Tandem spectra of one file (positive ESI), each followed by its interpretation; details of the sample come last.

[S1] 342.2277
MZ=107.085 | ab=75 | label=C8H11+
MZ=149.096 | ab=380 | label=C10H13O+
MZ=163.112 | ab=48 | label=C11H15O+
MZ=165.091 | ab=85 | label=C10H13O2+
MZ=187.148 | ab=56 | label=C14H19+
MZ=191.106 | ab=223
MZ=199.148 | ab=57 | label=C15H19+
MZ=201.163 | ab=193 | label=C15H21+
MZ=215.143 | ab=93 | label=C15H19O+
MZ=219.101 | ab=109
MZ=223.133 | ab=54 | label=C13H19O3+
MZ=229.159 | ab=528 | label=C16H21O+
MZ=231.174 | ab=67 | label=C16H23O+
MZ=233.117 | ab=70
MZ=247.169 | ab=352 | label=C16H23O2+ (loss of C2H9NO3)
MZ=249.185 | ab=48 | label=C16H25O2+ (loss of C2H7NO3)
MZ=257.153 | ab=254 | label=C17H21O2+ (loss of CH11NO3)
MZ=275.164 | ab=936 | label=C17H23O3+ (loss of CH9NO2)
MZ=279.195 | ab=1000 | label=C17H27O3+ (loss of CH5NO2)
MZ=293.174 | ab=589 | label=C17H25O4+ (loss of CH7NO)
MZ=311.185 | ab=250 | label=C17H27O5+ (loss of CH5N)
MZ=325.201 | ab=449 | label=C18H29O5+ (loss of NH3)
Call: Likely formula C18H28O5 ([M+NH4]+, ion C18H32NO5+). It comes off at 10.0 min.

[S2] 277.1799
MZ=89.060 | ab=117
MZ=137.060 | ab=48 | label=C8H9O2+
MZ=147.044 | ab=695 | label=C9H7O2+
MZ=165.055 | ab=1000 | label=C9H9O3+
MZ=203.106 | ab=204 | label=C13H15O2+ (loss of C4H10O)
MZ=221.117 | ab=514 | label=C13H17O3+ (loss of C4H8)
MZ=259.169 | ab=70 | label=C17H23O2+ (loss of H2O)
MZ=277.180 | ab=58 | label=C17H25O3+ precursor
Call: Composition C17H25O3+; not identified further. It comes off at 10.0 min.

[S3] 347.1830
MZ=81.070 | ab=48 | label=C6H9+
MZ=85.065 | ab=193 | label=C5H9O+
MZ=93.070 | ab=41 | label=C7H9+
MZ=95.085 | ab=43 | label=C7H11+
MZ=105.070 | ab=39 | label=C8H9+
MZ=107.085 | ab=48 | label=C8H11+
MZ=109.101 | ab=36 | label=C8H13+
MZ=119.085 | ab=36 | label=C9H11+
MZ=121.101 | ab=41 | label=C9H13+
MZ=133.101 | ab=39 | label=C10H13+
MZ=145.101 | ab=35 | label=C11H13+
MZ=157.101 | ab=37 | label=C12H13+
MZ=159.117 | ab=35 | label=C12H15+
MZ=183.116 | ab=35 | label=C14H15+
MZ=201.127 | ab=55 | label=C14H17O+
MZ=211.112 | ab=36 | label=C15H15O+
MZ=214.099 | ab=35
MZ=229.122 | ab=609 | label=C15H17O2+
MZ=287.201 | ab=37
MZ=315.194 | ab=56
MZ=329.212 | ab=55
MZ=347.183 | ab=1000 | label=C18H28NaO5+ precursor
Call: Composition C18H28NaO5+; not identified further. This ion alone may not settle the call. It comes off at 10.0 min.

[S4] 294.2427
MZ=81.070 | ab=436 | label=C6H9+
MZ=83.086 | ab=218 | label=C6H11+
MZ=93.070 | ab=346 | label=C7H9+
MZ=95.085 | ab=416 | label=C7H11+
MZ=99.080 | ab=687 | label=C6H11O+
MZ=107.085 | ab=292 | label=C8H11+
MZ=109.101 | ab=241 | label=C8H13+
MZ=111.080 | ab=547 | label=C7H11O+
MZ=119.085 | ab=279 | label=C9H11+
MZ=121.101 | ab=326 | label=C9H13+
MZ=133.101 | ab=394 | label=C10H13+
MZ=135.117 | ab=288 | label=C10H15+
MZ=145.101 | ab=245 | label=C11H13+
MZ=147.117 | ab=215 | label=C11H15+
MZ=151.112 | ab=338 | label=C10H15O+
MZ=161.132 | ab=462 | label=C12H17+
MZ=163.112 | ab=224 | label=C11H15O+
MZ=175.148 | ab=244 | label=C13H19+
MZ=179.143 | ab=253 | label=C12H19O+
MZ=259.206 | ab=397 | label=C18H27O+ (loss of H2O + NH3)
MZ=277.216 | ab=1000 | label=C18H29O2+ (loss of NH3)
MZ=294.243 | ab=280 | label=C18H32NO2+ precursor
Call: Composition C18H32NO2+; not identified further. It comes off at 9.9 min.

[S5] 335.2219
MZ=81.070 | ab=99 | label=C6H9+
MZ=95.086 | ab=163 | label=C7H11+
MZ=107.086 | ab=135 | label=C8H11+
MZ=109.101 | ab=122 | label=C8H13+
MZ=119.086 | ab=104 | label=C9H11+
MZ=121.101 | ab=364 | label=C9H13+
MZ=133.101 | ab=152 | label=C10H13+
MZ=135.117 | ab=103 | label=C10H15+
MZ=147.117 | ab=107 | label=C11H15+
MZ=159.117 | ab=111 | label=C12H15+
MZ=173.133 | ab=139 | label=C13H17+
MZ=177.127 | ab=146 | label=C12H17O+
MZ=187.148 | ab=142 | label=C14H19+
MZ=199.148 | ab=115 | label=C15H19+
MZ=201.127 | ab=136 | label=C14H17O+
MZ=243.211 | ab=233 | label=C18H27+ (loss of C2H4O4)
MZ=253.195 | ab=124 | label=C19H25+ (loss of CH6O4)
MZ=255.211 | ab=133 | label=C19H27+ (loss of CH4O4)
MZ=271.206 | ab=980 | label=C19H27O+ (loss of CH2O2 + H2O)
MZ=299.200 | ab=1000 | label=C20H27O2+ (loss of 2 H2O)
MZ=317.210 | ab=302 | label=C20H29O3+ (loss of H2O)
MZ=335.221 | ab=215 | label=C20H31O4+ precursor
Call: Likely formula C20H30O4 ([M+H]+, ion C20H31O4+). It comes off at 9.4 min.

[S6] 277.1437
MZ=81.070 | ab=95 | label=C6H9+
MZ=93.070 | ab=134 | label=C7H9+
MZ=95.086 | ab=109 | label=C7H11+
MZ=105.070 | ab=93 | label=C8H9+
MZ=107.086 | ab=148 | label=C8H11+
MZ=109.101 | ab=102 | label=C8H13+
MZ=119.086 | ab=117 | label=C9H11+
MZ=121.101 | ab=114 | label=C9H13+
MZ=133.101 | ab=110 | label=C10H13+
MZ=135.080 | ab=88 | label=C9H11O+
MZ=149.023 | ab=221 | label=C8H5O3+
MZ=159.117 | ab=101 | label=C12H15+
MZ=161.096 | ab=1000 | label=C11H13O+
MZ=175.112 | ab=133 | label=C12H15O+
MZ=179.070 | ab=283 | label=C10H11O3+ (loss of C6H10O)
MZ=203.106 | ab=193 | label=C13H15O2+ (loss of C3H6O2)
MZ=217.122 | ab=116 | label=C14H17O2+ (loss of C2H4O2)
MZ=221.117 | ab=223 | label=C13H17O3+ (loss of C3H4O)
MZ=235.133 | ab=100 | label=C14H19O3+ (loss of C2H2O)
MZ=259.133 | ab=141 | label=C16H19O3+ (loss of H2O)
MZ=259.169 | ab=137
MZ=277.144 | ab=200 | label=C16H21O4+ precursor
Call: Composition C16H21O4+; not identified further. It comes off at 9.3 min.

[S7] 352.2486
MZ=95.086 | ab=172 | label=C7H11+
MZ=107.086 | ab=161 | label=C8H11+
MZ=109.101 | ab=145 | label=C8H13+
MZ=119.086 | ab=170 | label=C9H11+
MZ=121.101 | ab=163 | label=C9H13+
MZ=133.101 | ab=142 | label=C10H13+
MZ=145.101 | ab=127 | label=C11H13+
MZ=147.117 | ab=131 | label=C11H15+
MZ=149.096 | ab=167 | label=C10H13O+
MZ=159.117 | ab=145 | label=C12H15+
MZ=171.138 | ab=171 | label=C10H19O2+
MZ=173.133 | ab=187 | label=C13H17+
MZ=229.195 | ab=138 | label=C17H25+
MZ=253.195 | ab=148 | label=C19H25+ (loss of CH9NO4)
MZ=271.206 | ab=491 | label=C19H27O+ (loss of CH7NO3)
MZ=289.180 | ab=205 | label=C18H25O3+ (loss of C2H9NO)
MZ=289.216 | ab=393 | label=C19H29O2+ (loss of CH5NO2)
MZ=299.200 | ab=666 | label=C20H27O2+ (loss of 2 H2O + NH3)
MZ=317.174 | ab=191
MZ=317.210 | ab=1000 | label=C20H29O3+ (loss of H2O + NH3)
MZ=335.185 | ab=331
MZ=335.222 | ab=410 | label=C20H31O4+ (loss of NH3)
Call: Likely formula C20H30O4 ([M+NH4]+, ion C20H34NO4+). It comes off at 9.6 min.

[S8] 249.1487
MZ=85.065 | ab=1000 | label=C5H9O+
MZ=107.049 | ab=59 | label=C7H7O+
MZ=135.080 | ab=216 | label=C9H11O+
MZ=149.060 | ab=207 | label=C9H9O2+
MZ=175.112 | ab=156 | label=C12H15O+ (loss of C3H6O2)
MZ=249.148 | ab=57 | label=C15H21O3+ precursor
Call: Composition C15H21O3+; not identified further. It comes off at 9.8 min.

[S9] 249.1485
MZ=81.070 | ab=78 | label=C6H9+
MZ=85.065 | ab=872 | label=C5H9O+
MZ=93.070 | ab=75 | label=C7H9+
MZ=95.085 | ab=94 | label=C7H11+
MZ=107.085 | ab=103 | label=C8H11+
MZ=119.085 | ab=105 | label=C9H11+
MZ=121.028 | ab=113 | label=C7H5O2+
MZ=121.101 | ab=78 | label=C9H13+
MZ=133.101 | ab=109 | label=C10H13+
MZ=135.080 | ab=84 | label=C9H11O+
MZ=147.117 | ab=102 | label=C11H15+
MZ=149.060 | ab=1000 | label=C9H9O2+
MZ=157.101 | ab=80 | label=C12H13+ (loss of C3H8O3)
MZ=161.096 | ab=121 | label=C11H13O+ (loss of C4H8O2)
MZ=175.112 | ab=293 | label=C12H15O+ (loss of C3H6O2)
MZ=175.147 | ab=78 | label=C13H19+ (loss of C2H2O3)
MZ=189.127 | ab=132 | label=C13H17O+ (loss of C2H4O2)
MZ=217.122 | ab=214 | label=C14H17O2+ (loss of CH4O)
MZ=217.158 | ab=173
MZ=231.138 | ab=86 | label=C15H19O2+ (loss of H2O)
MZ=231.174 | ab=92
MZ=249.148 | ab=375 | label=C15H21O3+ precursor
Call: Composition C15H21O3+; not identified further. It comes off at 9.9 min.

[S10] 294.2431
MZ=79.054 | ab=112 | label=C6H7+
MZ=81.070 | ab=170 | label=C6H9+
MZ=83.086 | ab=152 | label=C6H11+
MZ=85.101 | ab=110 | label=C6H13+
MZ=93.070 | ab=139 | label=C7H9+
MZ=95.086 | ab=171 | label=C7H11+
MZ=105.070 | ab=144 | label=C8H9+
MZ=107.086 | ab=184 | label=C8H11+
MZ=111.080 | ab=176 | label=C7H11O+
MZ=113.096 | ab=127 | label=C7H13O+
MZ=123.080 | ab=271 | label=C8H11O+
MZ=133.101 | ab=150 | label=C10H13+
MZ=135.117 | ab=125 | label=C10H15+
MZ=147.117 | ab=146 | label=C11H15+
MZ=151.075 | ab=170 | label=C9H11O2+
MZ=153.127 | ab=327 | label=C10H17O+
MZ=165.127 | ab=146 | label=C11H17O+
MZ=252.138 | ab=171
MZ=259.206 | ab=222 | label=C18H27O+ (loss of H2O + NH3)
MZ=276.168 | ab=218
MZ=277.216 | ab=1000 | label=C18H29O2+ (loss of NH3)
MZ=294.245 | ab=245 | label=C18H32NO2+ precursor
Call: Composition C18H32NO2+; not identified further. It comes off at 9.3 min.

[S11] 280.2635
MZ=81.070 | ab=890 | label=C6H9+
MZ=83.086 | ab=540 | label=C6H11+
MZ=93.070 | ab=226 | label=C7H9+
MZ=95.085 | ab=1000 | label=C7H11+
MZ=97.101 | ab=379 | label=C7H13+
MZ=100.076 | ab=179 | label=C5H10NO+
MZ=105.070 | ab=196 | label=C8H9+
MZ=107.085 | ab=239 | label=C8H11+
MZ=109.101 | ab=687 | label=C8H13+
MZ=119.085 | ab=250 | label=C9H11+
MZ=121.101 | ab=304 | label=C9H13+
MZ=123.117 | ab=342 | label=C9H15+
MZ=133.101 | ab=366 | label=C10H13+
MZ=135.117 | ab=224 | label=C10H15+
MZ=147.117 | ab=282 | label=C11H15+
MZ=149.132 | ab=186 | label=C11H17+
MZ=161.132 | ab=243
MZ=163.148 | ab=168 | label=C12H19+
MZ=175.148 | ab=168
MZ=245.226 | ab=646 | label=C18H29+ (loss of H2O + NH3)
MZ=263.237 | ab=612 | label=C18H31O+ (loss of NH3)
MZ=280.263 | ab=416 | label=C18H34NO+ precursor
Call: Composition C18H34NO+; not identified further. It comes off at 10.0 min.

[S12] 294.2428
MZ=79.054 | ab=86 | label=C6H7+
MZ=81.070 | ab=125 | label=C6H9+
MZ=85.101 | ab=199 | label=C6H13+
MZ=89.060 | ab=1000
MZ=93.070 | ab=127 | label=C7H9+
MZ=95.085 | ab=118 | label=C7H11+
MZ=107.085 | ab=155 | label=C8H11+
MZ=109.101 | ab=111 | label=C8H13+
MZ=119.085 | ab=78 | label=C9H11+
MZ=121.101 | ab=103 | label=C9H13+
MZ=125.096 | ab=147 | label=C8H13O+
MZ=133.086 | ab=304
MZ=135.117 | ab=92 | label=C10H15+
MZ=139.112 | ab=101 | label=C9H15O+
MZ=151.096 | ab=828
MZ=170.117 | ab=199 | label=C9H16NO2+
MZ=248.115 | ab=77
MZ=259.206 | ab=84 | label=C18H27O+ (loss of H2O + NH3)
MZ=276.110 | ab=82
MZ=277.216 | ab=269 | label=C18H29O2+ (loss of NH3)
MZ=277.239 | ab=206
MZ=294.244 | ab=86 | label=C18H32NO2+ precursor
Call: Composition C18H32NO2+; not identified further. It comes off at 10.0 min.

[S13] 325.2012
MZ=115.039 | ab=54 | label=C5H7O3+
MZ=139.112 | ab=72 | label=C9H15O+
MZ=167.107 | ab=464 | label=C10H15O2+
MZ=199.133 | ab=77 | label=C11H19O3+
MZ=209.117 | ab=175 | label=C12H17O3+
MZ=237.112 | ab=135 | label=C13H17O4+ (loss of C5H12O)
MZ=265.180 | ab=907 | label=C16H25O3+ (loss of C2H4O2)
MZ=293.175 | ab=1000 | label=C17H25O4+ (loss of CH4O)
MZ=325.201 | ab=205 | label=C18H29O5+ precursor
Call: Composition C18H29O5+; not identified further. It comes off at 9.6 min.

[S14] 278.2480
MZ=79.054 | ab=159 | label=C6H7+
MZ=81.070 | ab=918 | label=C6H9+
MZ=93.070 | ab=291 | label=C7H9+
MZ=95.085 | ab=1000 | label=C7H11+
MZ=107.086 | ab=299 | label=C8H11+
MZ=109.101 | ab=589 | label=C8H13+
MZ=121.101 | ab=383 | label=C9H13+
MZ=123.117 | ab=356 | label=C9H15+
MZ=131.085 | ab=171 | label=C10H11+
MZ=135.117 | ab=302 | label=C10H15+
MZ=137.132 | ab=187 | label=C10H17+
MZ=145.101 | ab=172 | label=C11H13+
MZ=149.132 | ab=266 | label=C11H17+
MZ=159.117 | ab=164
MZ=161.132 | ab=171 | label=C12H17+
MZ=163.148 | ab=281 | label=C12H19+
MZ=173.132 | ab=214
MZ=177.164 | ab=188 | label=C13H21+
MZ=187.148 | ab=162
MZ=243.211 | ab=460 | label=C18H27+ (loss of H2O + NH3)
MZ=261.221 | ab=761 | label=C18H29O+ (loss of NH3)
MZ=278.248 | ab=303 | label=C18H32NO+ precursor
Call: Composition C18H32NO+; not identified further. It comes off at 9.8 min.

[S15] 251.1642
MZ=85.065 | ab=40 | label=C5H9O+
MZ=139.039 | ab=158 | label=C7H7O3+
MZ=195.102 | ab=845 | label=C11H15O3+ (loss of C4H8)
MZ=209.117 | ab=44 | label=C12H17O3+ (loss of C3H6)
MZ=209.153 | ab=79 | label=C13H21O2+ (loss of C2H2O)
MZ=210.157 | ab=368
MZ=233.154 | ab=34 | label=C15H21O2+ (loss of H2O)
MZ=251.164 | ab=1000 | label=C15H23O3+ precursor
Call: Likely formula C15H22O3 ([M+H]+, ion C15H23O3+). It comes off at 9.8 min.

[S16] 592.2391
MZ=81.070 | ab=120 | label=C6H9+
MZ=91.057 | ab=911
MZ=95.013 | ab=1000 | label=C5H3O2+
MZ=95.085 | ab=119 | label=C7H11+
MZ=107.085 | ab=168 | label=C8H11+
MZ=109.101 | ab=119 | label=C8H13+
MZ=121.101 | ab=118 | label=C9H13+
MZ=135.081 | ab=181 | label=C9H11O+
MZ=145.101 | ab=134 | label=C11H13+
MZ=161.096 | ab=156 | label=C11H13O+
MZ=171.117 | ab=168 | label=C13H15+
MZ=185.132 | ab=353 | label=C14H17+
MZ=189.091 | ab=198 | label=C12H13O2+
MZ=203.143 | ab=228 | label=C14H19O+
MZ=209.153 | ab=573 | label=C13H21O2+
MZ=210.157 | ab=208
MZ=213.127 | ab=598 | label=C15H17O+
MZ=227.127 | ab=160
MZ=231.138 | ab=620 | label=C15H19O2+
MZ=249.149 | ab=125 | label=C15H21O3+
MZ=385.165 | ab=254 | label=C22H25O6+
MZ=445.184 | ab=172 | label=C24H29O8+
Call: Likely formula C29H34O12 ([M+NH4]+, ion C29H38NO12+). Likely class: Prenol lipids. It comes off at 9.7 min.

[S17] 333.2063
MZ=81.070 | ab=230 | label=C6H9+
MZ=95.086 | ab=336 | label=C7H11+
MZ=105.070 | ab=203 | label=C8H9+
MZ=107.085 | ab=307 | label=C8H11+
MZ=109.065 | ab=334 | label=C7H9O+
MZ=109.101 | ab=352 | label=C8H13+
MZ=113.060 | ab=327 | label=C6H9O2+
MZ=119.085 | ab=261 | label=C9H11+
MZ=121.101 | ab=245 | label=C9H13+
MZ=133.101 | ab=235 | label=C10H13+
MZ=135.080 | ab=238 | label=C9H11O+
MZ=145.101 | ab=268 | label=C11H13+
MZ=147.117 | ab=188 | label=C11H15+
MZ=149.096 | ab=215 | label=C10H13O+
MZ=159.117 | ab=261 | label=C12H15+
MZ=171.117 | ab=229 | label=C13H15+
MZ=213.127 | ab=192 | label=C15H17O+
MZ=269.190 | ab=422 | label=C19H25O+ (loss of CH2O2 + H2O)
MZ=287.200 | ab=547 | label=C19H27O2+ (loss of CH2O2)
MZ=297.185 | ab=331 | label=C20H25O2+ (loss of 2 H2O)
MZ=315.195 | ab=951 | label=C20H27O3+ (loss of H2O)
MZ=333.206 | ab=1000 | label=C20H29O4+ precursor
Call: Likely formula C20H28O4 ([M+H]+, ion C20H29O4+). It comes off at 9.5 min.

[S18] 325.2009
MZ=83.086 | ab=117 | label=C6H11+
MZ=107.085 | ab=153 | label=C8H11+
MZ=111.080 | ab=158 | label=C7H11O+
MZ=121.101 | ab=88 | label=C9H13+
MZ=145.101 | ab=78 | label=C11H13+
MZ=149.096 | ab=522 | label=C10H13O+
MZ=159.117 | ab=83 | label=C12H15+
MZ=163.112 | ab=153 | label=C11H15O+
MZ=165.091 | ab=124 | label=C10H13O2+
MZ=187.148 | ab=89 | label=C14H19+
MZ=191.106 | ab=356 | label=C12H15O2+
MZ=201.164 | ab=245 | label=C15H21+
MZ=215.143 | ab=103 | label=C15H19O+
MZ=219.101 | ab=108
MZ=223.133 | ab=74 | label=C13H19O3+
MZ=229.159 | ab=560 | label=C16H21O+ (loss of C2H8O4)
MZ=247.169 | ab=398 | label=C16H23O2+ (loss of C2H6O3)
MZ=257.153 | ab=226 | label=C17H21O2+ (loss of CH8O3)
MZ=275.164 | ab=822 | label=C17H23O3+ (loss of CH6O2)
MZ=279.195 | ab=1000 | label=C17H27O3+ (loss of CH2O2)
MZ=293.175 | ab=251 | label=C17H25O4+ (loss of CH4O)
MZ=311.185 | ab=78 | label=C17H27O5+ (loss of CH2)
Call: Composition C18H29O5+; not identified further. It comes off at 10.0 min.

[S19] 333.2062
MZ=95.085 | ab=205 | label=C7H11+
MZ=98.984 | ab=859
MZ=107.085 | ab=207 | label=C8H11+
MZ=109.101 | ab=200 | label=C8H13+
MZ=119.085 | ab=176 | label=C9H11+
MZ=121.101 | ab=195 | label=C9H13+
MZ=145.101 | ab=186 | label=C11H13+
MZ=157.101 | ab=236 | label=C12H13+
MZ=171.117 | ab=320 | label=C13H15+
MZ=173.132 | ab=172 | label=C13H17+
MZ=185.133 | ab=190 | label=C14H17+
MZ=213.128 | ab=355 | label=C15H17O+
MZ=213.163 | ab=418 | label=C16H21+
MZ=227.179 | ab=294 | label=C17H23+
MZ=237.164 | ab=177 | label=C18H21+ (loss of C2H8O4)
MZ=255.174 | ab=1000 | label=C18H23O+ (loss of C2H6O3)
MZ=269.190 | ab=454 | label=C19H25O+ (loss of CH2O2 + H2O)
MZ=273.185 | ab=812 | label=C18H25O2+ (loss of C2H4O2)
MZ=287.200 | ab=561 | label=C19H27O2+ (loss of CH2O2)
MZ=297.184 | ab=316 | label=C20H25O2+ (loss of 2 H2O)
MZ=315.195 | ab=769 | label=C20H27O3+ (loss of H2O)
MZ=333.205 | ab=665 | label=C20H29O4+ precursor
Call: Composition C20H29O4+; not identified further. It comes off at 9.3 min.

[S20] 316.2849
MZ=81.070 | ab=817 | label=C6H9+
MZ=83.086 | ab=558 | label=C6H11+
MZ=93.070 | ab=520 | label=C7H9+
MZ=95.086 | ab=1000 | label=C7H11+
MZ=97.101 | ab=517 | label=C7H13+
MZ=107.086 | ab=561 | label=C8H11+
MZ=109.101 | ab=624 | label=C8H13+
MZ=119.086 | ab=379 | label=C9H11+
MZ=121.101 | ab=436 | label=C9H13+
MZ=123.117 | ab=525 | label=C9H15+
MZ=133.101 | ab=488 | label=C10H13+
MZ=147.116 | ab=323 | label=C11H15+
MZ=161.132 | ab=331 | label=C12H17+
MZ=245.226 | ab=366 | label=C18H29+ (loss of H9NO3)
MZ=256.137 | ab=304
MZ=256.264 | ab=410 | label=C16H34NO+ (loss of C2H4O2)
MZ=263.237 | ab=408 | label=C18H31O+ (loss of 2 H2O + NH3)
MZ=270.191 | ab=676
MZ=298.149 | ab=324
MZ=298.185 | ab=793
MZ=298.272 | ab=327
MZ=316.286 | ab=819 | label=C18H38NO3+ precursor
Call: Composition C18H38NO3+; not identified further. It comes off at 9.6 min.

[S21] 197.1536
MZ=81.070 | ab=174 | label=C6H9+
MZ=83.086 | ab=217 | label=C6H11+
MZ=95.085 | ab=718 | label=C7H11+
MZ=99.080 | ab=126 | label=C6H11O+ (loss of C6H10O)
MZ=109.101 | ab=60 | label=C8H13+ (loss of C4H8O2)
MZ=123.080 | ab=754 | label=C8H11O+ (loss of C4H10O)
MZ=137.132 | ab=546 | label=C10H17+ (loss of C2H4O2)
MZ=141.091 | ab=1000 | label=C8H13O2+ (loss of C4H8)
MZ=151.148 | ab=77 | label=C11H19+ (loss of CH2O2)
MZ=155.143 | ab=519 | label=C10H19O+ (loss of C2H2O)
MZ=165.055 | ab=43
MZ=169.159 | ab=53 | label=C11H21O+ (loss of CO)
MZ=197.153 | ab=271 | label=C12H21O2+ precursor
Call: Composition C12H21O2+; not identified further. It comes off at 9.6 min.

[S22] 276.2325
MZ=79.054 | ab=178 | label=C6H7+
MZ=81.070 | ab=240 | label=C6H9+
MZ=91.054 | ab=241 | label=C7H7+
MZ=93.070 | ab=322 | label=C7H9+
MZ=95.086 | ab=248 | label=C7H11+
MZ=105.070 | ab=319 | label=C8H9+
MZ=107.085 | ab=216 | label=C8H11+
MZ=119.086 | ab=464 | label=C9H11+
MZ=121.101 | ab=282 | label=C9H13+
MZ=133.101 | ab=442 | label=C10H13+
MZ=135.117 | ab=203 | label=C10H15+
MZ=147.117 | ab=341 | label=C11H15+
MZ=149.132 | ab=191 | label=C11H17+
MZ=161.133 | ab=665 | label=C12H17+
MZ=171.117 | ab=249
MZ=175.148 | ab=789 | label=C13H19+
MZ=217.195 | ab=616 | label=C16H25+ (loss of C2H5NO)
MZ=231.211 | ab=209 | label=C17H27+ (loss of CH3NO)
MZ=241.195 | ab=561 | label=C18H25+ (loss of H2O + NH3)
MZ=258.127 | ab=215
MZ=259.206 | ab=1000 | label=C18H27O+ (loss of NH3)
MZ=276.232 | ab=399 | label=C18H30NO+ precursor
Call: Composition C18H30NO+; not identified further. It comes off at 9.3 min.

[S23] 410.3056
MZ=81.070 | ab=9 | label=C6H9+
MZ=95.086 | ab=9 | label=C7H11+
MZ=105.070 | ab=8 | label=C8H9+
MZ=107.085 | ab=10 | label=C8H11+
MZ=119.085 | ab=8 | label=C9H11+
MZ=124.112 | ab=14 | label=C8H14N+
MZ=126.128 | ab=29 | label=C8H16N+
MZ=131.086 | ab=8 | label=C10H11+
MZ=145.101 | ab=12 | label=C11H13+
MZ=155.085 | ab=132 | label=C12H11+
MZ=167.085 | ab=39 | label=C13H11+
MZ=193.101 | ab=23 | label=C15H13+
MZ=207.117 | ab=11 | label=C16H15+
MZ=219.118 | ab=8 | label=C17H15+
MZ=234.140 | ab=17 | label=C18H18+•
MZ=249.164 | ab=134 | label=C19H21+
MZ=374.284 | ab=7 | label=C27H36N+ (loss of 2 H2O)
MZ=375.176 | ab=7
MZ=375.222 | ab=11
MZ=392.295 | ab=54 | label=C27H38NO+ (loss of H2O)
MZ=393.188 | ab=7
MZ=410.305 | ab=1000 | label=C27H40NO2+ precursor
Call: Likely formula C27H39NO2 ([M+H]+, ion C27H40NO2+). Likely class: Steroids and steroid derivatives. It comes off at 9.3 min.

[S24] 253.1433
MZ=83.086 | ab=116 | label=C6H11+
MZ=95.085 | ab=205 | label=C7H11+
MZ=97.065 | ab=302 | label=C6H9O+
MZ=109.065 | ab=192 | label=C7H9O+
MZ=111.080 | ab=630 | label=C7H11O+
MZ=121.101 | ab=106 | label=C9H13+
MZ=123.080 | ab=193 | label=C8H11O+
MZ=137.132 | ab=155 | label=C10H17+
MZ=139.075 | ab=200 | label=C8H11O2+
MZ=141.054 | ab=144 | label=C7H9O3+
MZ=141.091 | ab=222 | label=C8H13O2+
MZ=151.075 | ab=542 | label=C9H11O2+
MZ=165.127 | ab=136 | label=C11H17O+ (loss of C3H4O3)
MZ=167.107 | ab=1000 | label=C10H15O2+ (loss of C4H6O2)
MZ=169.086 | ab=729 | label=C9H13O3+ (loss of C5H8O)
MZ=179.143 | ab=169 | label=C12H19O+ (loss of C2H2O3)
MZ=197.117 | ab=349 | label=C11H17O3+ (loss of C3H4O)
MZ=197.153 | ab=275 | label=C12H21O2+ (loss of C2O2)
MZ=207.138 | ab=330 | label=C13H19O2+ (loss of CH2O2)
MZ=211.133 | ab=849 | label=C12H19O3+ (loss of C2H2O)
MZ=225.148 | ab=203 | label=C13H21O3+ (loss of CO)
MZ=253.143 | ab=327 | label=C14H21O4+ precursor
Call: Composition C14H21O4+; not identified further. It comes off at 10.0 min.

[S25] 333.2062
MZ=95.086 | ab=489 | label=C7H11+
MZ=107.086 | ab=377 | label=C8H11+
MZ=109.101 | ab=337 | label=C8H13+
MZ=119.085 | ab=276 | label=C9H11+
MZ=121.101 | ab=325 | label=C9H13+
MZ=135.117 | ab=606 | label=C10H15+
MZ=136.120 | ab=526
MZ=159.117 | ab=280 | label=C12H15+
MZ=171.117 | ab=337 | label=C13H15+
MZ=173.133 | ab=287 | label=C13H17+
MZ=185.132 | ab=245 | label=C14H17+
MZ=192.183 | ab=320
MZ=213.164 | ab=291 | label=C16H21+
MZ=231.174 | ab=432 | label=C16H23O+
MZ=241.195 | ab=274 | label=C18H25+ (loss of C2H4O4)
MZ=255.175 | ab=391 | label=C18H23O+ (loss of C2H6O3)
MZ=269.190 | ab=463 | label=C19H25O+ (loss of CH2O2 + H2O)
MZ=273.184 | ab=556 | label=C18H25O2+ (loss of C2H4O2)
MZ=287.200 | ab=737 | label=C19H27O2+ (loss of CH2O2)
MZ=297.184 | ab=431 | label=C20H25O2+ (loss of 2 H2O)
MZ=315.195 | ab=1000 | label=C20H27O3+ (loss of H2O)
MZ=333.205 | ab=883 | label=C20H29O4+ precursor
Call: Composition C20H29O4+; not identified further. It comes off at 9.7 min.

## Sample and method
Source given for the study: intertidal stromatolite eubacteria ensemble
Instrument: Q Exactive
Material: pool water (dissolved organic matter)
Site: S1
Setting: stromatolite barrage pool
Method: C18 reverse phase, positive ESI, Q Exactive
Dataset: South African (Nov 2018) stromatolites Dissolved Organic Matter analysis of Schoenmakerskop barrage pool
